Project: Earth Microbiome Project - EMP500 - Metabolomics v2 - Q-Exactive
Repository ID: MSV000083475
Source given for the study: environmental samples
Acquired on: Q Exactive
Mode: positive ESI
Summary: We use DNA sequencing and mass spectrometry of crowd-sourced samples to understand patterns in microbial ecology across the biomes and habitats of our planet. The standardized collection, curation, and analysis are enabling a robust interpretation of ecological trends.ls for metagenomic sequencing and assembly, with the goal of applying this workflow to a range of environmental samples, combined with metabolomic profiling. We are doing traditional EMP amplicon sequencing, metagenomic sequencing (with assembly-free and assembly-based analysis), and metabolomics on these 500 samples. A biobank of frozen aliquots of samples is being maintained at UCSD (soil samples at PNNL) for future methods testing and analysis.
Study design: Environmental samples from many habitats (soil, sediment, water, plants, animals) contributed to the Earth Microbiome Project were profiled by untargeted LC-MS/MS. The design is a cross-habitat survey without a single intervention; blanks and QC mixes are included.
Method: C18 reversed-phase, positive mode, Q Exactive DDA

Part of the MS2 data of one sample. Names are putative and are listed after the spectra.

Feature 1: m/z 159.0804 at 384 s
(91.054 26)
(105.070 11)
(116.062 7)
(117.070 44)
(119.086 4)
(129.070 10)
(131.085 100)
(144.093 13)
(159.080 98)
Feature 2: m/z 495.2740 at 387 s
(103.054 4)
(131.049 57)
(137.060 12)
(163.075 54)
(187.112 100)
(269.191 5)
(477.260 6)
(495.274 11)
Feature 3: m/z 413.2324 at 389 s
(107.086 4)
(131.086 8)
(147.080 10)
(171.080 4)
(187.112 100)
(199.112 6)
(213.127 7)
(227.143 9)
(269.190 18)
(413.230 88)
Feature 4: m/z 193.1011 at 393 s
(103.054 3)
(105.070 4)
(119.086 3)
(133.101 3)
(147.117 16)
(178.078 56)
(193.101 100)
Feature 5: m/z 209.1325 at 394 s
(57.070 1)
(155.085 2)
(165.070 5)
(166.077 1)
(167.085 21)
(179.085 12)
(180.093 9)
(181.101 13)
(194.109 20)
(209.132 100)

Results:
1 (159.0804): The ion is C11H11O+.
Peak assignments: 91.054: C7H7+ | 105.070: C8H9+ | 117.070: C9H9+ | 129.070: C10H9+ | 159.080: C11H11O+ (precursor)
2 (495.2740): Formula only (level 4): ion C30H39O6+; adduct uncertain.
Peak assignments: 103.054: C8H7+ | 131.049: C9H7O+ | 137.060: C8H9O2+ | 163.075: C10H11O2+ | 187.112: C13H15O+ | 269.191: C19H25O+ | 495.274: C30H39O6+ (precursor)
3 (413.2324): Tentative composition C25H33O5+.
Peak assignments: 107.086: C8H11+ | 147.080: C10H11O+ | 171.080: C12H11O+ | 187.112: C13H15O+ | 199.112: C14H15O+ | 213.127: C15H17O+ | 227.143: C16H19O+ | 269.190: C19H25O+ | 413.230: C25H33O5+ (precursor)
4 (193.1011): The ion is C15H13+.
Peak assignments: 103.054: C8H7+ | 105.070: C8H9+ | 178.078: C14H10+• | 193.101: C15H13+ (precursor)
5 (209.1325): The ion is C16H17+.
Peak assignments: 57.070: C4H9+ | 155.085: C12H11+ | 165.070: C13H9+ | 167.085: C13H11+ | 179.085: C14H11+ | 180.093: C14H12+• | 181.101: C14H13+ | 194.109: C15H14+• | 209.132: C16H17+ (precursor)
